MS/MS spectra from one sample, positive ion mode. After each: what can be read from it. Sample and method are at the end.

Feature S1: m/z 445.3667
(135.0798, 2) (C9H11O+), (137.0596, 7) (C8H9O2+), (139.0745, 4) (C8H11O2+), (151.0747, 3) (C9H11O2+), (161.0958, 1) (C11H13O+), (165.0900, 2) (C10H13O2+)
(175.1113, 2) (C12H15O+), (177.0901, 2) (C11H13O2+), (179.1053, 1), (189.1276, 2) (C13H17O+), (193.0877, 1), (193.1220, 3) (C12H17O2+)
(203.1437, 2) (C14H19O+), (207.1368, 3) (C13H19O2+), (221.1533, 2) (C14H21O2+), (235.1336, 1) (C14H19O3+), (235.1684, 1) (C15H23O2+), (245.1918, 2)
(249.1839, 2) (C16H25O2+), (263.2002, 1) (C17H27O2+), (277.2162, 2) (C18H29O2+), (289.2883, 2) (C21H37+), (291.2318, 2) (C19H31O2+), (305.2092, 1) (C19H29O3+)
(305.2458, 2) (C20H33O2+), (307.3003, 4) (C21H39O+), (319.2258, 2) (C20H31O3+), (333.2438, 2) (C21H33O3+), (347.2966, 1), (385.3466, 11) (C27H45O+)
(399.3608, 8) (C28H47O+), (403.3552, 10) (C27H47O2+), (417.3713, 19) (C28H49O2+), (427.3568, 11) (C29H47O2+), (428.3745, 2), (445.3661, 100) (precursor)
Interpretation: Ion formula C29H49O3+; adduct and structure open. Estimated probability 0.97. Eluted at 299 s.

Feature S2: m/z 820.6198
(184.0734, 21) (C5H15NO4P+), (625.5156, 1), (749.5062, 1), (762.5878, 1), (786.5977, 7), (787.6000, 7)
(788.6048, 2), (807.5955, 1), (808.5804, 13), (810.5978, 6), (811.6019, 8), (812.6041, 3)
(813.6046, 1), (817.9895, 1), (820.6188, 100) (precursor)
Interpretation: [M+H]+ of PC O-40:6, C48H86NO7P (rule-based lipid annotation). Eluted at 422 s.

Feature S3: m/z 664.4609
(133.0856, 2) (C6H13O3+), (165.0901, 1), (177.1116, 2) (C8H17O4+), (233.1891, 2) (C16H25O+), (277.2159, 4) (C18H29O2+), (321.2420, 1) (C20H33O3+)
(491.2834, 1), (535.3101, 1) (C26H47O11+), (559.3842, 1), (576.4079, 1), (603.4067, 6) (C32H59O10+), (616.1754, 1)
(620.4359, 27) (C32H62NO10+), (647.4341, 12) (C34H63O11+), (662.3359, 1), (664.4620, 100) (precursor)
Interpretation: The ion is best explained as C34H66NO11+. Eluted at 64 s.

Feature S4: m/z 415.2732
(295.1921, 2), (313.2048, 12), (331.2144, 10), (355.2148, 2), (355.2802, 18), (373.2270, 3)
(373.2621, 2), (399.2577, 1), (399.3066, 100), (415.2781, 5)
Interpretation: Unknown. Eluted at 134 s.

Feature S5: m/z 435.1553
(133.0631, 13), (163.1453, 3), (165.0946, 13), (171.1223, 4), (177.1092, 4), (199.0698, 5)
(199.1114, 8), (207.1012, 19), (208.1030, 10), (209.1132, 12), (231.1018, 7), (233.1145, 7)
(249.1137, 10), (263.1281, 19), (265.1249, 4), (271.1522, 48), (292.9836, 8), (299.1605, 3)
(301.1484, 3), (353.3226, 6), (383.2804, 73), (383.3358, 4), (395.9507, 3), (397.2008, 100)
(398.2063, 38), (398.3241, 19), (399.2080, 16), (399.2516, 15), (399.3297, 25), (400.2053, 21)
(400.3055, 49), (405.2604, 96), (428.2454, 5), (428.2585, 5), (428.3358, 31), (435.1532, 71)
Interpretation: No confident match or formula. Eluted at 74 s.

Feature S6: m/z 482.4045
(89.0610, 6), (104.1077, 2), (133.0859, 13), (177.1118, 7), (184.0734, 1), (195.1219, 2)
(239.1488, 2), (283.1757, 67) (C12H27O7+), (303.2316, 1), (376.3176, 1), (465.3784, 17) (C25H53O7+), (480.8689, 1)
(482.4030, 100) (precursor)
Interpretation: C25H56NO7+; most likely C25H52O7 as [M+NH4]+. No structure assigned. Class: Organooxygen compounds. Estimated probability 0.94. Eluted at 122 s.
Chance of each structure for C25H52O7 [M+NH4]+: CCCCCCCCCCCCCOCCOCCOCCOCCOCCOCCO: 0.22 | CCCCCCCCCCCC(C)OCCOCCOCCOCCOCCOCCO (in silico): 0.10 | not listed: 0.68

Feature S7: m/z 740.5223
(184.0733, 4), (313.2737, 10) (C19H37O3+), (599.5022, 100) (C39H67O4+), (740.5225, 87) (precursor)
Interpretation: Ion formula C41H75NO8P+; adduct and structure open. Class: Glycerophospholipids. Estimated probability 0.92. Eluted at 388 s.

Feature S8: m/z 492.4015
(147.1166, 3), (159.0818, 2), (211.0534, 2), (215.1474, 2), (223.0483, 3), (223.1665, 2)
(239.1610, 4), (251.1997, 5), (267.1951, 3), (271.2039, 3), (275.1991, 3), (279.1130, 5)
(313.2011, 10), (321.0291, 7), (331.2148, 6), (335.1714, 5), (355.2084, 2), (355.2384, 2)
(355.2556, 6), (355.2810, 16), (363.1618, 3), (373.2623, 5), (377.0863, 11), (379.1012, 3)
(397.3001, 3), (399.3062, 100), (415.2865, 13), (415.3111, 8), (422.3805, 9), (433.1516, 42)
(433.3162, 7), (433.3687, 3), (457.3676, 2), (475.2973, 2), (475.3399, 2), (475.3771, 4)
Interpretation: Not annotated. Eluted at 135 s.

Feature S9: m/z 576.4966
(123.1179, 2), (135.1166, 1), (137.1316, 3), (145.1003, 1), (147.1179, 1), (149.1326, 2)
(151.1471, 2), (161.1316, 1), (163.1470, 2), (173.1321, 3), (181.1208, 1), (187.1481, 2)
(191.1430, 1), (195.1378, 2), (209.1519, 3), (223.1691, 3), (233.2264, 1), (243.2094, 2)
(261.2214, 3), (279.2315, 90) (C18H31O2+), (319.2634, 1), (375.3216, 2), (389.3403, 1), (403.3570, 1)
(411.3271, 1), (415.3559, 1), (417.3727, 1), (447.3467, 5) (C28H47O4+), (461.3619, 1), (475.3747, 1)
(523.4483, 6) (C36H59O2+), (531.2712, 2), (541.4593, 12) (C36H61O3+), (557.6830, 1), (559.4704, 100) (C36H63O4+), (576.4955, 83) (precursor)
Interpretation: Ion formula C36H66NO4+; adduct and structure open. Class: Fatty Acyls. Estimated probability 1.00. Eluted at 239 s.

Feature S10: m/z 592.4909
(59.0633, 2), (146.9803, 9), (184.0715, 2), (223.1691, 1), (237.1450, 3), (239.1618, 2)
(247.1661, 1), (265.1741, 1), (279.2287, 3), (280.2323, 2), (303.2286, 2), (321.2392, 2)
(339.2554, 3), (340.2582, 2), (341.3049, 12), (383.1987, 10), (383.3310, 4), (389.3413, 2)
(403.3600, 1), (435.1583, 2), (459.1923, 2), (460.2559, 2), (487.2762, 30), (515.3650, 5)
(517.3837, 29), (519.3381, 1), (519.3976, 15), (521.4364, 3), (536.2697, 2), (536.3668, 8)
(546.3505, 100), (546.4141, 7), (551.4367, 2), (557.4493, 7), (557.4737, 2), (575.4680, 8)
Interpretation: No confident match or formula. Eluted at 137 s.

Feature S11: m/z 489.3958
(59.0628, 11), (131.0855, 17) (C10H11+), (133.1009, 2), (137.0964, 12) (C9H13O+), (145.1029, 2), (149.0956, 10) (C10H13O+)
(151.0751, 3), (159.0790, 4), (163.0766, 2), (163.1107, 3), (165.0902, 10) (C10H13O2+), (175.1048, 2)
(177.0908, 31) (C11H13O2+), (179.1059, 2), (189.1281, 2), (191.1087, 1), (191.1418, 8) (C13H19O+), (205.1224, 2)
(215.1437, 2), (219.1378, 3), (221.1578, 3), (233.1539, 3) (C15H21O2+), (247.1742, 2), (261.1843, 1)
(275.2034, 2), (289.2148, 2), (303.2340, 3), (317.2827, 3), (345.2808, 1), (359.2914, 3)
(373.3100, 3) (C25H41O2+), (401.3638, 2), (411.3578, 5), (429.3699, 74) (C29H49O2+), (430.3571, 1), (489.3925, 100) (precursor)
Interpretation: Ion formula C31H53O4+; adduct and structure open. Estimated probability 0.98. Eluted at 341 s.

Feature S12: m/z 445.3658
(57.0726, 2), (69.0714, 2), (71.0869, 1), (81.0711, 1), (83.0866, 1), (121.1015, 2) (C9H13+)
(123.0796, 1) (C8H11O+), (123.1173, 2) (C9H15+), (135.1168, 3) (C10H15+), (137.0590, 2) (C8H9O2+), (139.0749, 23) (C8H11O2+), (149.1321, 4) (C11H17+)
(151.0754, 2) (C9H11O2+), (163.1470, 4), (165.0540, 5) (C9H9O3+), (165.0907, 5) (C10H13O2+), (175.1132, 1), (177.0892, 1)
(177.1620, 2), (193.0855, 5) (C11H13O3+), (203.1069, 2) (C13H15O2+), (217.1208, 2), (219.1371, 2) (C14H19O2+), (221.1168, 2) (C13H17O3+)
(231.1381, 2) (C15H19O2+), (233.2234, 1), (235.1319, 1) (C14H19O3+), (289.2888, 13) (C21H37+), (305.2125, 1) (C19H29O3+), (307.2991, 17) (C21H39O+)
(375.2872, 1) (C24H39O3+), (389.2983, 1), (399.3631, 2) (C28H47O+), (417.3699, 9), (427.3537, 8), (445.3661, 100) (precursor)
Interpretation: Ion formula C29H49O3+; adduct and structure open. Estimated probability 0.98. Eluted at 408 s.

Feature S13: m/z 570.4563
(89.0609, 3), (133.0860, 8) (C6H13O3+), (177.1123, 5) (C8H17O4+), (221.1378, 1), (265.1645, 1), (283.1744, 1)
(327.2016, 1), (371.2281, 36) (C16H35O9+), (485.2631, 5), (501.2357, 1), (523.3591, 2), (544.3370, 10)
(553.4307, 4) (C29H61O9+), (560.3102, 3), (568.6363, 1), (570.4572, 100) (precursor)
Interpretation: C29H64NO9+; most likely C29H60O9 as [M+NH4]+. No structure assigned. Estimated probability 0.92. Eluted at 115 s.
Chance of each structure for C29H60O9 [M+NH4]+: CCCCCCCCCCCC(C)OCCOCCOCCOCCOCCOCCOCCOCCO: 0.23 | CCCCCCCCCCCCCOCCOCCOCCOCCOCCOCCOCCOCCO: 0.06 | CCCCCCC(CCCCCC)OCCOCCOCCOCCOCCOCCOCCOCCO (in silico): 0.03 | not listed: 0.68

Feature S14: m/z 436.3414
(57.0720, 2), (71.0884, 2), (113.1322, 1), (149.0229, 100) (C8H5O3+), (167.0331, 21) (C8H7O4+), (191.0689, 6)
(209.0824, 5), (279.1587, 12) (C16H23O4+), (391.2833, 56) (C24H39O4+), (419.3186, 2), (436.3412, 60) (precursor)
Interpretation: C26H46NO4+; most likely C26H42O4 as [M+NH4]+. No structure assigned. Class: Benzene and substituted derivatives. Estimated probability 0.94. Eluted at 203 s.

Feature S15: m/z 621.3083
(213.1623, 1), (215.1425, 2) (C15H19O+), (223.0515, 5) (C11H12O3P+), (241.0612, 1), (241.1940, 1), (243.1740, 1)
(271.2050, 4) (C19H27O+), (279.1141, 5) (C15H20O3P+), (297.1244, 1), (335.1766, 6) (C19H28O3P+), (338.3404, 2), (340.3523, 1)
(360.3223, 3), (377.0909, 1), (397.0595, 1) (C17H19O7P2+), (433.1524, 2) (C19H31O7P2+), (453.1218, 9) (C21H27O7P2+), (509.1839, 33) (C25H35O7P2+)
(565.2462, 23) (C29H43O7P2+), (619.3258, 1), (621.3070, 100) (precursor)
Interpretation: C33H51O7P2+; most likely C33H50O7P2 as [M+H]+. No structure assigned. Class: Benzene and substituted derivatives. Estimated probability 0.93. Eluted at 281 s.
Chance of each structure for C33H50O7P2 [M+H]+: CC(C)(C)c1ccc(OP2OCC3(CO2)COP(=O)(Oc2ccc(C(C)(C)C)cc2C(C)(C)C)OC3)c(C(C)(C)C)c1: 0.30 | CC(C)(C)c1ccc(OP2(=O)OCC3(CO2)COP(=O)(c2ccc(C(C)(C)C)cc2C(C)(C)C)OC3)c(C(C)(C)C)c1 (in silico): 0.04 | not listed: 0.66

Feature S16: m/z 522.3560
(86.0976, 1), (104.1080, 6), (124.9995, 2) (C2H6O4P+), (184.0731, 43) (C5H15NO4P+), (258.1092, 1), (339.2884, 2) (C21H39O3+)
(445.2693, 1), (504.3437, 16) (C26H51NO6P+), (520.6856, 2), (522.3528, 100) (precursor)
Interpretation: lysophosphatidylcholine; LPC 18:1; C26H52NO7P; [M+H]+. Eluted at 109 s.

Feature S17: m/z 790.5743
(184.0735, 36) (C5H15NO4P+), (478.3260, 1), (649.5182, 3), (782.5682, 58), (788.0494, 1), (790.5732, 100) (precursor)
Interpretation: [M+H]+ of PC O-38:7, C46H80NO7P (rule-based lipid annotation). Eluted at 397 s.

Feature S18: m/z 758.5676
(86.0977, 2), (125.0000, 4) (C2H6O4P+), (184.0728, 43) (C5H15NO4P+), (184.8588, 4), (184.9586, 4), (185.0642, 4)
(185.1665, 3), (186.8310, 2), (189.1484, 1), (478.3262, 1), (496.3375, 4) (C24H51NO7P+), (502.3280, 1)
(575.4991, 2), (756.1400, 12), (758.5614, 100) (precursor)
Interpretation: phosphatidylcholine; PC 34:2; C42H80NO8P; [M+H]+. Eluted at 393 s.

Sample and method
Sample origin: Homo sapiens
Material: plasma
Project: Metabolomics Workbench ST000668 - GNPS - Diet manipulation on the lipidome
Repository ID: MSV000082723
